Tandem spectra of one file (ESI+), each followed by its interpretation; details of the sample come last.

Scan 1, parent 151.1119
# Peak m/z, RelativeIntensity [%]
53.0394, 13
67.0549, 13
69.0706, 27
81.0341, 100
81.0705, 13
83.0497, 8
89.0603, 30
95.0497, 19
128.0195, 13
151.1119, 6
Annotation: Composition C10H15O+; not identified further. It comes off at 25.1 min.
Peaks:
  53.0394 C4H5+
  67.0549 C5H7+
  69.0706 C5H9+
  81.0341 C5H5O+
  81.0705 C6H9+
  83.0497 C5H7O+
  95.0497 C6H7O+
  151.1119 C10H15O+ (precursor)

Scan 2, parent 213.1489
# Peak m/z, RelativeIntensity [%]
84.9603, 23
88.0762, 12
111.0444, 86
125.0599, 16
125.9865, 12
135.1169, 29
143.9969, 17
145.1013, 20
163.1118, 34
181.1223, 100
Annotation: Composition C12H21O3+; not identified further. It comes off at 24.4 min.
Peaks:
  111.0444 C6H7O2+
  125.0599 C7H9O2+
  135.1169 C10H15+
  145.1013 C11H13+
  163.1118 C11H15O+
  181.1223 C11H17O2+

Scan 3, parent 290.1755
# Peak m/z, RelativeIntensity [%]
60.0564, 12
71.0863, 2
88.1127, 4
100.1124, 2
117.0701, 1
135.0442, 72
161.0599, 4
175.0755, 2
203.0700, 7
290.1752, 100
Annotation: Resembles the [M+H]+ spectrum of 4,5-Dihydropiperlonguminine (CC(C)CNC(=O)C=CCCc1ccc2c(c1)OCO2, m/z 276.1594); the precursor differs by +CH2. So [M+H]+ of C17H23NO3. Likely change: one more CH2 (methylated form or homolog). It comes off at 23.7 min.
Peaks:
  71.0863 C5H11+
  88.1127 C5H14N+
  100.1124 C6H14N+
  117.0701 C9H9+
  135.0442 C8H7O2+
  161.0599 C10H9O2+
  175.0755 C11H11O2+
  203.0700 C12H11O3+
  290.1752 C17H24NO3+ (precursor)

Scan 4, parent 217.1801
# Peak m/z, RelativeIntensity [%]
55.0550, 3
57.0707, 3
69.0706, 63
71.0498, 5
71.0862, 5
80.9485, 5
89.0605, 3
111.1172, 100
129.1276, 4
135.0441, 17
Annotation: Ion C12H25O3+, likely [M+H]+ of C12H24O3; structure open. It comes off at 23.2 min.
Peaks:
  69.0706 C5H9+
  71.0498 C4H7O+
  71.0862 C5H11+
  111.1172 C8H15+
Candidates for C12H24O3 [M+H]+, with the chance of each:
  0.15 CC(C)C(=O)OCC(C)(C)C(O)C(C)C
  0.04 3-hydroxy-2,4,4-trimethylpentyl 2-methylpropanoate, CC(C)C(=O)OCC(C)C(O)C(C)(C)C
  0.81 other

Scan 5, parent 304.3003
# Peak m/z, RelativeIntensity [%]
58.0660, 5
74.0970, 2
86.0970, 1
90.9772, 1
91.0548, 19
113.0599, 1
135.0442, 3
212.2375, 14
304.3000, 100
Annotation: Benzododecinium, CCCCCCCCCCCC[N+](C)(C)Cc1ccccc1 or a close isomer (C21H38N, [M]+). Class: Benzene and substituted derivatives. It comes off at 26.4 min.
Peaks:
  58.0660 C3H8N+
  74.0970 C4H12N+
  86.0970 C5H12N+
  91.0548 C7H7+
  212.2375 C14H30N+
  304.3000 C21H38N+ (precursor)
Candidates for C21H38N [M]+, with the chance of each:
  0.95 Benzododecinium, CCCCCCCCCCCC[N+](C)(C)Cc1ccccc1
  0.05 other

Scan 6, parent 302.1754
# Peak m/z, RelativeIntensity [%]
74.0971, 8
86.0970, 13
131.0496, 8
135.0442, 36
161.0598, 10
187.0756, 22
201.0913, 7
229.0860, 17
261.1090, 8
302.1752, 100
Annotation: Ion C18H24NO3+, likely [M+H]+ of C18H23NO3; structure open. Class: Benzodioxoles. It comes off at 24.7 min.
Peaks:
  74.0971 C4H12N+
  86.0970 C5H12N+
  131.0496 C9H7O+
  135.0442 C8H7O2+
  161.0598 C10H9O2+
  187.0756 C12H11O2+
  201.0913 C13H13O2+
  229.0860 C14H13O3+
  302.1752 C18H24NO3+ (precursor)

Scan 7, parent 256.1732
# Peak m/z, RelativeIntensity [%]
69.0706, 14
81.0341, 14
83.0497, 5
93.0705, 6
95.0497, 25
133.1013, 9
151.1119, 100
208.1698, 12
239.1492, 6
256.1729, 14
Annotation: Ion C14H26NOS+, likely [M+H]+ of C14H25NOS; structure open. It comes off at 26.3 min.
Peaks:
  69.0706 C5H9+
  81.0341 C5H5O+
  83.0497 C5H7O+
  93.0705 C7H9+
  95.0497 C6H7O+
  133.1013 C10H13+
  151.1119 C10H15O+
  208.1698 C13H22NO+
  256.1729 C14H26NOS+ (precursor)

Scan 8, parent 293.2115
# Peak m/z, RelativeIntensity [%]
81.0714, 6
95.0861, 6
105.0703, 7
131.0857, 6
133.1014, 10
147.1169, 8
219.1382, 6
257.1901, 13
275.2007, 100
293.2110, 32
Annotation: Composition C18H29O3+; not identified further. It comes off at 25.9 min.
Peaks:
  95.0861 C7H11+
  105.0703 C8H9+
  131.0857 C10H11+
  133.1014 C10H13+
  147.1169 C11H15+
  219.1382 C14H19O2+
  257.1901 C18H25O+
  275.2007 C18H27O2+
  293.2110 C18H29O3+ (precursor)

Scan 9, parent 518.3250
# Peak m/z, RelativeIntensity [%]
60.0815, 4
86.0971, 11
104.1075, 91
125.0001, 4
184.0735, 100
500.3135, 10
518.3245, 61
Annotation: [M+H]+ of LPC 18:3, C26H48NO7P (rule-based lipid annotation). It comes off at 26.0 min.
Peaks:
  86.0971 C5H12N+
  104.1075 C5H14NO+
  184.0735 C5H15NO4P+
  500.3135 C26H47NO6P+
  518.3245 C26H49NO7P+ (precursor)

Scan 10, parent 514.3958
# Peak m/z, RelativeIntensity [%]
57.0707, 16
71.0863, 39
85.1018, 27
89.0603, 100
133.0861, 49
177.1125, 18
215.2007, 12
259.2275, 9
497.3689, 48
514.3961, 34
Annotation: Ion C25H56NO9+, likely [M+NH4]+ of C25H52O9; structure open. Class: Organooxygen compounds. It comes off at 26.1 min.
Peaks:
  57.0707 C4H9+
  71.0863 C5H11+
  85.1018 C6H13+
  89.0603 C4H9O2+
  133.0861 C6H13O3+
  177.1125 C8H17O4+
  215.2007 C13H27O2+
  259.2275 C15H31O3+
  497.3689 C25H53O9+
  514.3961 C25H56NO9+ (precursor)
Candidates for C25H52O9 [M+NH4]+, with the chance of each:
  0.46 CCCCCCCCCOCCOCCOCCOCCOCCOCCOCCOCCO
  0.03 CC(C)CCCCCCOCCOCCOCCOCCOCCOCCOCCOCCO (in silico)
  0.51 other

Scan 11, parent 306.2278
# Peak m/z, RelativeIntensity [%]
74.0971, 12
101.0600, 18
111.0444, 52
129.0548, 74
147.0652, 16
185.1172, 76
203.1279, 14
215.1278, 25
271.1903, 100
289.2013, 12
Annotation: Ion C15H32NO5+, likely [M+NH4]+ of C15H28O5; structure open. Class: Fatty Acyls. It comes off at 23.2 min.
Peaks:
  101.0600 C5H9O2+
  111.0444 C6H7O2+
  129.0548 C6H9O3+
  147.0652 C6H11O4+
  203.1279 C10H19O4+
  271.1903 C15H27O4+
  289.2013 C15H29O5+
Candidates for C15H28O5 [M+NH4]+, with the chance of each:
  0.41 1-O-butyl 6-O-(3-hydroxy-2,2-dimethylpropyl) hexanedioate, CCCCOC(=O)CCCCC(=O)OCC(C)(C)CO
  0.59 other

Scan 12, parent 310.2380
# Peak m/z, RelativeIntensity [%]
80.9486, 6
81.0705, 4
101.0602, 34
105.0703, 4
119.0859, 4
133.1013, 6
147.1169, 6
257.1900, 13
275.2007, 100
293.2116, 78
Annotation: Ion C18H32NO3+, likely [M+NH4]+ of C18H28O3; structure open. It comes off at 25.9 min.
Peaks:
  81.0705 C6H9+
  101.0602 C5H9O2+
  105.0703 C8H9+
  119.0859 C9H11+
  133.1013 C10H13+
  147.1169 C11H15+
  257.1900 C18H25O+
  275.2007 C18H27O2+
  293.2116 C18H29O3+
Candidates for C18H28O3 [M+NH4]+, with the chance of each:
  0.12 FA 18:4+1O, CCC=CCC1C(=O)C=CC1CCCCCCCC(=O)O
  0.88 other

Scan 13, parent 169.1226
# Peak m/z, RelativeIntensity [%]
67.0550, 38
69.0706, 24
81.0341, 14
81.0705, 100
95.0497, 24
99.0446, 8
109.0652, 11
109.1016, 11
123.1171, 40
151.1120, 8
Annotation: Composition C10H17O2+; not identified further. It comes off at 23.8 min.
Peaks:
  67.0550 C5H7+
  69.0706 C5H9+
  81.0341 C5H5O+
  81.0705 C6H9+
  95.0497 C6H7O+
  99.0446 C5H7O2+
  109.0652 C7H9O+
  109.1016 C8H13+
  123.1171 C9H15+
  151.1120 C10H15O+

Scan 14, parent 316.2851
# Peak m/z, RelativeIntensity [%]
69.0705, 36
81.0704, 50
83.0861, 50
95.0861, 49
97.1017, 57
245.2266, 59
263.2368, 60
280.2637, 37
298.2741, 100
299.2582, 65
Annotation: Composition C18H38NO3+; not identified further. It comes off at 23.8 min.
Peaks:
  69.0705 C5H9+
  81.0704 C6H9+
  83.0861 C6H11+
  95.0861 C7H11+
  97.1017 C7H13+
  245.2266 C18H29+
  263.2368 C18H31O+
  280.2637 C18H34NO+
  298.2741 C18H36NO2+
  299.2582 C18H35O3+

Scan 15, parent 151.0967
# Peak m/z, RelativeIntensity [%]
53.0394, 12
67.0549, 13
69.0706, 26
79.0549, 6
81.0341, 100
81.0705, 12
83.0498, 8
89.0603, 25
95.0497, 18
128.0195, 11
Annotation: Ion C6H15O4+, likely [M+H]+ of C6H14O4; structure open. Class: Organooxygen compounds. It comes off at 25.2 min.
Peaks:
  53.0394 C4H5+
  67.0549 C5H7+
  69.0706 C5H9+
  79.0549 C6H7+
  81.0341 C5H5O+
  83.0498 C5H7O+
  89.0603 C4H9O2+
Candidates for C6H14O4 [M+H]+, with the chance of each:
  0.47 Triethylene glycol, OCCOCCOCCO
  0.06 1-[1-(1-hydroxyethoxy)ethoxy]ethanol, CC(O)OC(C)OC(C)O
  0.47 other

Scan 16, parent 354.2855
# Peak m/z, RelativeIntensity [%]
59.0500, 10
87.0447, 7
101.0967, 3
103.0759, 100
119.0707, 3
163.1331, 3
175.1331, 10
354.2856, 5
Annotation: Ion C17H40NO6+, likely [M+NH4]+ of C17H36O6; structure open. It comes off at 24.4 min.
Peaks:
  59.0500 C3H7O+
  87.0447 C4H7O2+
  103.0759 C5H11O2+
  175.1331 C9H19O3+
  354.2856 C17H40NO6+ (precursor)
Candidates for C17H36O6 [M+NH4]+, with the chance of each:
  0.42 CCCCOCCOCCOCOCCOCCOCCCC
  0.58 other

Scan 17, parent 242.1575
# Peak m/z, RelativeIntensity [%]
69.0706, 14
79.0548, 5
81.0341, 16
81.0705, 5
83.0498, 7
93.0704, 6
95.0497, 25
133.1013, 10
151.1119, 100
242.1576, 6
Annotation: Composition C13H24NOS+; not identified further. Class: Fatty Acyls. It comes off at 25.2 min.
Peaks:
  69.0706 C5H9+
  79.0548 C6H7+
  81.0341 C5H5O+
  81.0705 C6H9+
  83.0498 C5H7O+
  93.0704 C7H9+
  95.0497 C6H7O+
  133.1013 C10H13+
  151.1119 C10H15O+
  242.1576 C13H24NOS+ (precursor)

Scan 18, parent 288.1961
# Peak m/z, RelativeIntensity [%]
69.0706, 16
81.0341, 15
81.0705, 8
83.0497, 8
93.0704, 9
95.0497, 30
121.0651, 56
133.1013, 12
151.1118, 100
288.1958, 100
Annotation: Composition C18H26NO2+; not identified further. Class: Phenols. It comes off at 24.8 min.
Peaks:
  69.0706 C5H9+
  81.0341 C5H5O+
  81.0705 C6H9+
  83.0497 C5H7O+
  93.0704 C7H9+
  95.0497 C6H7O+
  121.0651 C8H9O+
  133.1013 C10H13+
  151.1118 C10H15O+
  288.1958 C18H26NO2+ (precursor)

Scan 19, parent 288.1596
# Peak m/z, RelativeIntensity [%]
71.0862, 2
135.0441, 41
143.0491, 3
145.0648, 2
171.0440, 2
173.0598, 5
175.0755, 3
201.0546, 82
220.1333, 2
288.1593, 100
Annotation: Level 4: C17H21NO3 | [M+H]+. It comes off at 24.2 min.
Peaks:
  135.0441 C8H7O2+
  173.0598 C11H9O2+
  201.0546 C12H9O3+
  288.1593 C17H22NO3+ (precursor)

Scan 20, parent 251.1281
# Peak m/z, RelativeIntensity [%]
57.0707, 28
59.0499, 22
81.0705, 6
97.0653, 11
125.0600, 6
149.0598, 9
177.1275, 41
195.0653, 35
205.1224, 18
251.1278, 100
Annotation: Ion C14H19O4+, likely [M+H]+ of C14H18O4; structure open. It comes off at 23.9 min.
Peaks:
  57.0707 C4H9+
  59.0499 C3H7O+
  81.0705 C6H9+
  97.0653 C6H9O+
  125.0600 C7H9O2+
  149.0598 C9H9O2+
  177.1275 C12H17O+
  195.0653 C10H11O4+
  205.1224 C13H17O2+
  251.1278 C14H19O4+ (precursor)
Candidates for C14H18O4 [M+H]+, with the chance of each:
  0.23 3,6-ditert-butylfuro[3,2-b]furan-2,5-dione, CC(C)(C)C1=C2OC(=O)C(C(C)(C)C)=C2OC1=O
  0.09 1,4-ditert-butylfuro[3,4-c]furan-3,6-dione, CC(C)(C)C1=C2C(=O)OC(C(C)(C)C)=C2C(=O)O1
  0.68 other

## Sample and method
Organism or sample type: Piper auritum
Acquired on: Q Exactive
Material: stem
Study: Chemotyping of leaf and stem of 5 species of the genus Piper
Tags: piper
